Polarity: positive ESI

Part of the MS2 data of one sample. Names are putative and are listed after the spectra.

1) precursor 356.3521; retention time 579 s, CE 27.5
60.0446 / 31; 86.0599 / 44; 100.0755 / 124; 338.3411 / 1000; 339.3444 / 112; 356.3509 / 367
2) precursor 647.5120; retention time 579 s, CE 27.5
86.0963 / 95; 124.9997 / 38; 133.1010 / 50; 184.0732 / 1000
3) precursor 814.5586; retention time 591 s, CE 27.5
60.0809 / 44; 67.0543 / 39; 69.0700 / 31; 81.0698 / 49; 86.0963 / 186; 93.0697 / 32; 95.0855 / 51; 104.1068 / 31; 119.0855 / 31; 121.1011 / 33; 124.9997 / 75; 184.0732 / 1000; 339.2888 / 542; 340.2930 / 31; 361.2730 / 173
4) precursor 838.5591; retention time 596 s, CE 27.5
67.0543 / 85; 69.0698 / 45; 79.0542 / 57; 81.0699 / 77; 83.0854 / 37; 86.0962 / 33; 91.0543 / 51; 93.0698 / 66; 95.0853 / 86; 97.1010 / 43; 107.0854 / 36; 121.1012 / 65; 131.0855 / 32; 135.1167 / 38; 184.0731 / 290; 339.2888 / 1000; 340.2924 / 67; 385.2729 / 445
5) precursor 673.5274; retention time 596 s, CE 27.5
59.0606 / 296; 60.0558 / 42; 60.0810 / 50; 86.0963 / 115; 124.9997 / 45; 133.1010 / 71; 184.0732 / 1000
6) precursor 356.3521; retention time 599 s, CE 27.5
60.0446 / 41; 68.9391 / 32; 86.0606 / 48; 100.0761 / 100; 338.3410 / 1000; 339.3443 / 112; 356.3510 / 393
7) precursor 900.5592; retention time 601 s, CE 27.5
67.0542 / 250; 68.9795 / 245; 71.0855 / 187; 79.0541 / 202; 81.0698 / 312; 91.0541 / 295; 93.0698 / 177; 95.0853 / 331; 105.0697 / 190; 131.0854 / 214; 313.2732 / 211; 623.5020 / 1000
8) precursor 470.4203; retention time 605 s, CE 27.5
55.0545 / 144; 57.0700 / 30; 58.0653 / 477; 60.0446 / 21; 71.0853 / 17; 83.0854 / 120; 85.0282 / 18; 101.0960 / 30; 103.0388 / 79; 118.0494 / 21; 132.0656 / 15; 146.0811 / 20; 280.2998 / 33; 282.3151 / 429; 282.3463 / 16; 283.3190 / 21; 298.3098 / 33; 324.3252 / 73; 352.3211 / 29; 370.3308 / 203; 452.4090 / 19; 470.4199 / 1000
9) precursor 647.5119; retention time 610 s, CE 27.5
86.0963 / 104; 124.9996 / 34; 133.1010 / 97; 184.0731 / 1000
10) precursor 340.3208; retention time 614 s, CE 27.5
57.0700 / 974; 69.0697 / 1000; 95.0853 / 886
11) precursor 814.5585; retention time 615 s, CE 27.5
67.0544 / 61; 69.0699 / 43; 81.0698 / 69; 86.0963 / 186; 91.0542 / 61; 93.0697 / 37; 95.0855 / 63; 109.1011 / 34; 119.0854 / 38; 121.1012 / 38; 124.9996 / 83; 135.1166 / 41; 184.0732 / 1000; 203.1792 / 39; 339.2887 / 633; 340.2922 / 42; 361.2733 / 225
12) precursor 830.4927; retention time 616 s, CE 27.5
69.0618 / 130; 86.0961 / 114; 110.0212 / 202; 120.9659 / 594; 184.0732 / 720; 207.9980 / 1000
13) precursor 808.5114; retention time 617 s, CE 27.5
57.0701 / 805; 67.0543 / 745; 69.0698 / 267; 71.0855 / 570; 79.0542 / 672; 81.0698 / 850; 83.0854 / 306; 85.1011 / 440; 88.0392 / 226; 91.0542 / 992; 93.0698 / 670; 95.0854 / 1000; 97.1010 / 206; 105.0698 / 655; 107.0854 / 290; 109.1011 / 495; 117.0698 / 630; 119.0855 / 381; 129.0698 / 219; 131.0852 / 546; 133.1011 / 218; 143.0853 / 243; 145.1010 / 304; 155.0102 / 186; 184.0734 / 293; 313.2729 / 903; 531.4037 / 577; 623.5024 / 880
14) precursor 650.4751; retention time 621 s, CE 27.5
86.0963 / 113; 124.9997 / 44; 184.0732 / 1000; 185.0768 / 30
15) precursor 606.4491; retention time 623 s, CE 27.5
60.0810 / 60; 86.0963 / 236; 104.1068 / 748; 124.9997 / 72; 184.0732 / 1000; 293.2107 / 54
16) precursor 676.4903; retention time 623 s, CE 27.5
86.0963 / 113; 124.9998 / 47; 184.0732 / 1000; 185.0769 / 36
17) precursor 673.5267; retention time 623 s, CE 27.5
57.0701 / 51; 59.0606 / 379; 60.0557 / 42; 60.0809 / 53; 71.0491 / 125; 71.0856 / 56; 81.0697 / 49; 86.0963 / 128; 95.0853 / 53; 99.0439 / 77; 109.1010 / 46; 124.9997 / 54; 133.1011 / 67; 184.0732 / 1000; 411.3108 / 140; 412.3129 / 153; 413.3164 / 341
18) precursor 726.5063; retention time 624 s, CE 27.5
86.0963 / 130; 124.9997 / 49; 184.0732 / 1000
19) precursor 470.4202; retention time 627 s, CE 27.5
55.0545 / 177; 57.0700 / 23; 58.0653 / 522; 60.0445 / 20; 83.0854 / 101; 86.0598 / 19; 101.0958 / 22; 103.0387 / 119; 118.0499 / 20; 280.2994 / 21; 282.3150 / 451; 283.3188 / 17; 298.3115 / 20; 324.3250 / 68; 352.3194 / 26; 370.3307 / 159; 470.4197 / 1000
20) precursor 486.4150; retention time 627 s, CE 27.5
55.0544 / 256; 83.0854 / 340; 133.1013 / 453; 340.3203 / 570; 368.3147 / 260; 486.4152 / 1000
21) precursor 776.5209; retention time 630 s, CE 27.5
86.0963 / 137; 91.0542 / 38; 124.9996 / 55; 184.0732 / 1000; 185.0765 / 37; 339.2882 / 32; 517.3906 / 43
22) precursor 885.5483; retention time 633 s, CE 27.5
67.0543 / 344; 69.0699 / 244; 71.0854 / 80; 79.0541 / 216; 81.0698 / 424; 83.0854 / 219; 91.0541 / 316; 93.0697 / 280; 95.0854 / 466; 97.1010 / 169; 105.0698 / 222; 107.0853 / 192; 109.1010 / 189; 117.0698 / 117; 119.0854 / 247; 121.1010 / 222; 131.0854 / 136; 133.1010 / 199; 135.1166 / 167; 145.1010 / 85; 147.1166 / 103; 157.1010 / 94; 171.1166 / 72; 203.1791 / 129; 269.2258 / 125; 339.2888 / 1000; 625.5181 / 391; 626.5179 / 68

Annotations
1 (356.3521): C22H46NO2+; most likely C22H45NO2 as [M+H]+. No structure assigned.
2 (647.5120): [M+H]+ of SM 30:1;O2, C35H71N2O6P (rule-based lipid annotation).
3 (814.5586): [M+H]+ of PS 38:3, C44H80NO10P.
4 (838.5591): Ion formula C46H81NO10P+; adduct and structure open. Class: Glycerophospholipids.
5 (673.5274): Level 3: SM 32:2;O2 | C37H73N2O6P | [M+H]+.
6 (356.3521): C22H46NO2+; most likely C22H45NO2 as [M+H]+. No structure assigned.
7 (900.5592): Level 3: PI 38:6 | C47H79O13P | [M+NH4]+. Sum composition; the individual chains are not resolved.
8 (470.4203): Ion formula probably C28H56NO4+.
9 (647.5119): Fragments are those of a sphingomyelin. Mass fits SM 30:1;O2, C35H71N2O6P, as [M+H]+.
10 (340.3208): Ion formula C21H42NO2+; adduct and structure open.
11 (814.5585): [M+H]+ of PS 38:3, C44H80NO10P.
12 (830.4927): C44H74NNaO10P+; most likely C44H74NO10P as [M+Na]+. No structure assigned.
13 (808.5114): [M+H]+ of PS 38:6, C44H74NO10P (rule-based lipid annotation). Sum composition; the individual chains are not resolved.
14 (650.4751): PC 26:0, C34H68NO8P, [M+H]+; phosphatidylcholine by its class-specific fragments.
15 (606.4491): [M+H]+ of LPC 24:1, C32H64NO7P (rule-based lipid annotation). Double-bond position and branching are not determined.
16 (676.4903): Level 3: PC 28:1 | C36H70NO8P | [M+H]+.
17 (673.5267): [M+H]+ of SM 32:2;O2, C37H73N2O6P (rule-based lipid annotation).
18 (726.5063): [M+H]+ of PC 32:4, C40H72NO8P (rule-based lipid annotation). Sum composition; the individual chains are not resolved.
19 (470.4202): Ion formula probably C28H56NO4+.
20 (486.4150): Ion formula probably C28H56NO5+.
21 (776.5209): Lipid: PC 36:7 (C44H74NO8P, [M+H]+). Sum composition; the individual chains are not resolved.
22 (885.5483): C47H82O13P+; most likely C47H81O13P as [M+H]+. No structure assigned.
